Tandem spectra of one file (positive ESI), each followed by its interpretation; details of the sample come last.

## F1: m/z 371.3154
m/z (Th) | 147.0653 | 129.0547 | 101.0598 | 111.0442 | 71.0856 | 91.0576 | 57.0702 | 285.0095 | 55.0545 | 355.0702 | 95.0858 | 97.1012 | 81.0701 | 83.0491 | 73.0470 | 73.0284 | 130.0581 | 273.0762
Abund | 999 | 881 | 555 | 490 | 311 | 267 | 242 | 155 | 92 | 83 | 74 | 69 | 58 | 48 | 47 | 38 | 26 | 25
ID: Formula C22H42O4, ion [M+H]+. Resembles Di(2-ethylhexyl) adipate (CCCCC(CC)COC(=O)CCCCC(=O)OCC(CC)CCCC) but not peak for peak; possibly an isomer. (Lipids and lipid-like molecules > Fatty Acyls). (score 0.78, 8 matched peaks). It comes off at 0.1 min.
Peaks: 147.0653 C6H11O4+; 129.0547 C6H9O3+; 111.0442 C6H7O2+; 101.0598 C5H9O2+; 83.0491 C5H7O+; 71.0856 C5H11+; 57.0702 C4H9+; 55.0545 C4H7+

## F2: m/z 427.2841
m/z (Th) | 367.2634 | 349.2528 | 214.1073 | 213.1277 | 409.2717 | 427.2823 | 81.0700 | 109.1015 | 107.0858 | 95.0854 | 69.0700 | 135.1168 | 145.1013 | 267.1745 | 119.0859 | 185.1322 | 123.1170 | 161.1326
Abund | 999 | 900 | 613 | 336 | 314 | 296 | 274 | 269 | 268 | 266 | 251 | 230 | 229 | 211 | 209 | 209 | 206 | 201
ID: Composition C27H39O4+; not identified further. It comes off at 0.2 min.
Peaks: 427.2823 C27H39O4+ precursor; 367.2634 C25H35O2+ (loss of C2H4O2); 349.2528 C25H33O+ (loss of C2H6O3); 267.1745 C19H23O+; 213.1277 C15H17O+; 185.1322 C14H17+; 161.1326 C12H17+; 145.1013 C11H13+; 135.1168 C10H15+; 123.1170 C9H15+; 119.0859 C9H11+; 109.1015 C8H13+; 107.0858 C8H11+; 95.0854 C7H11+; 81.0700 C6H9+; 69.0700 C5H9+

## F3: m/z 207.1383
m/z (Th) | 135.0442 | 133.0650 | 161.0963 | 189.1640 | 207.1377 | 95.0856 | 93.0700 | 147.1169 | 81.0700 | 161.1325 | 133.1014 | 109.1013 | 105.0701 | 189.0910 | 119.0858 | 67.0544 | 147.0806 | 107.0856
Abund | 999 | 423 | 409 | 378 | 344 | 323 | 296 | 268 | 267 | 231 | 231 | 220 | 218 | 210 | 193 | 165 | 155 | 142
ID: Composition C13H19O2+; not identified further. It comes off at 0.2 min.
Peaks: 207.1377 C13H19O2+ precursor; 161.1325 C12H17+ (loss of CH2O2); 161.0963 C11H13O+ (loss of C2H6O); 147.1169 C11H15+ (loss of C2H4O2); 147.0806 C10H11O+ (loss of C3H8O); 135.0442 C8H7O2+ (loss of C5H12); 133.1014 C10H13+ (loss of C3H6O2); 133.0650 C9H9O+ (loss of C4H10O); 119.0858 C9H11+ (loss of C4H8O2); 109.1013 C8H13+ (loss of C5H6O2); 107.0856 C8H11+; 105.0701 C8H9+; 95.0856 C7H11+; 93.0700 C7H9+; 81.0700 C6H9+; 67.0544 C5H7+

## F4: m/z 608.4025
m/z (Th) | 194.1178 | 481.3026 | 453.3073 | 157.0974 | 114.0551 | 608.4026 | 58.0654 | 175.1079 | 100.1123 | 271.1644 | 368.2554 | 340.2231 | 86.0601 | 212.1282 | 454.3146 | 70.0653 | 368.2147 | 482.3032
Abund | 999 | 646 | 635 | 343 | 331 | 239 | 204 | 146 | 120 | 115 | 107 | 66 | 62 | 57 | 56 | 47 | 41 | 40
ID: C31H54N5O7+; most likely C31H53N5O7 as [M+H]+. No structure assigned. Class: Peptidomimetics. It comes off at 0.2 min.
Ranked candidates for C31H53N5O7 [M+H]+: CCC(C)C1NC(=O)C2CCCN2C(=O)C(C(C)CC)OC(=O)CCNC(=O)C(C)N(C)C(=O)C(C(C)CC)N(C)C1=O: 7%; CCC(C)C1N=C(O)C2CCCN2C(=O)C(CC(C)C)OC(=O)CCN=C(O)C(C)N(C)C(=O)C(C(C)CC)N(C)C1=O: 6%; something else: 87%
Peaks: 608.4026 C31H54N5O7+ precursor; 481.3026 C24H41N4O6+; 453.3073 C23H41N4O5+; 368.2554 C19H34N3O4+; 368.2147 C13H30N5O7+; 340.2231 C17H30N3O4+; 271.1644 C11H21N5O3+•; 212.1282 C11H18NO3+; 194.1178 C11H16NO2+; 175.1079 C7H15N2O3+; 157.0974 C7H13N2O2+; 114.0551 C5H8NO2+; 100.1123 C6H14N+; 86.0601 C4H8NO+; 70.0653 C4H8N+; 58.0654 C3H8N+

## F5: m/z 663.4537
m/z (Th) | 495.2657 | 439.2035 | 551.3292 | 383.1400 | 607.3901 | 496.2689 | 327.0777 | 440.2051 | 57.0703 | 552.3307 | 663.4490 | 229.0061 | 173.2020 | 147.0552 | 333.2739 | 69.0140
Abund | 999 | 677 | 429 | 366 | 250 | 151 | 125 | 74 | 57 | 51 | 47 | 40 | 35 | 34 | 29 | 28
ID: Putatively Tris(2,4-di-tert-butylphenyl)phosphate (C42H63O4P, [M+H]+): CC(C)(C)c1ccc(OP(=O)(Oc2ccc(C(C)(C)C)cc2C(C)(C)C)Oc2ccc(C(C)(C)C)cc2C(C)(C)C)c(C(C)(C)C)c1. Compound class: Organic acids and derivatives / Organic phosphoric acids and derivatives. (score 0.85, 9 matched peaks). It comes off at 0.2 min.
Peaks: 663.4490 C42H64O4P+ precursor; 607.3901 C38H56O4P+ (loss of C4H8); 551.3292 C34H48O4P+; 495.2657 C30H40O4P+; 439.2035 C26H32O4P+; 383.1400 C22H24O4P+; 327.0777 C18H16O4P+

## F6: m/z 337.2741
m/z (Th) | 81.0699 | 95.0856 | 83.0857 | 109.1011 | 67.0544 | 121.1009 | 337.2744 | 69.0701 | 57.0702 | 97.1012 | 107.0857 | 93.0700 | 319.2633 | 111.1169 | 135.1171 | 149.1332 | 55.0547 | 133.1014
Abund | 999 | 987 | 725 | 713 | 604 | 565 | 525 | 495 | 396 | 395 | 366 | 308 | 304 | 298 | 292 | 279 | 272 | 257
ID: Composition C21H37O3+; not identified further. It comes off at 0.2 min.
Peaks: 337.2744 C21H37O3+ precursor; 319.2633 C21H35O2+ (loss of H2O); 149.1332 C11H17+; 135.1171 C10H15+; 133.1014 C10H13+; 111.1169 C8H15+; 109.1011 C8H13+; 107.0857 C8H11+; 97.1012 C7H13+; 95.0856 C7H11+; 93.0700 C7H9+; 83.0857 C6H11+; 81.0699 C6H9+; 69.0701 C5H9+; 67.0544 C5H7+; 57.0702 C4H9+; 55.0547 C4H7+

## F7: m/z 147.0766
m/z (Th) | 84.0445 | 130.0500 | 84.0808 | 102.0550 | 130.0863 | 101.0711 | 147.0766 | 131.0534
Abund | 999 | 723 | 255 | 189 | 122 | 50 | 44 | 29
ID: Level 2: Glutamine | C5H10N2O3 | [M+H]+ | N=C(O)CCC(N)C(=O)O. Compound class: Carboxylic acids and derivatives. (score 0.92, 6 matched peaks). It comes off at 0.2 min.
Peaks: 147.0766 C5H11N2O3+ precursor; 130.0500 C5H8NO3+ (loss of NH3); 102.0550 C4H8NO2+ (loss of CH3NO); 101.0711 C4H9N2O+ (loss of CH2O2); 84.0445 C4H6NO+ (loss of CH5NO2)

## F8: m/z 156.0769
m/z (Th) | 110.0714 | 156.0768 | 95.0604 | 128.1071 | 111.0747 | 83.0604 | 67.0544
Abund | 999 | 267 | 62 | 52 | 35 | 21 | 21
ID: C6H10N3O2+; most likely C6H9N3O2 as [M+H]+. No structure assigned. It comes off at 0.3 min.
Ranked candidates for C6H9N3O2 [M+H]+: histidine, NC(Cc1c[nH]cn1)C(=O)O: 47%; something else: 53%
Peaks: 156.0768 C6H10N3O2+ precursor; 110.0714 C5H8N3+ (loss of CH2O2); 95.0604 C5H7N2+ (loss of CH3NO2)

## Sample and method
Organism or sample type: Alternaria
MS platform: Q Exactive
Material: fungal culture extract
Extract: ethyl acetate
Method: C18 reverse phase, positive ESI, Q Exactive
Time: 3 weeks
Study: Chemical and Genetic Fungal Diversity
Accession: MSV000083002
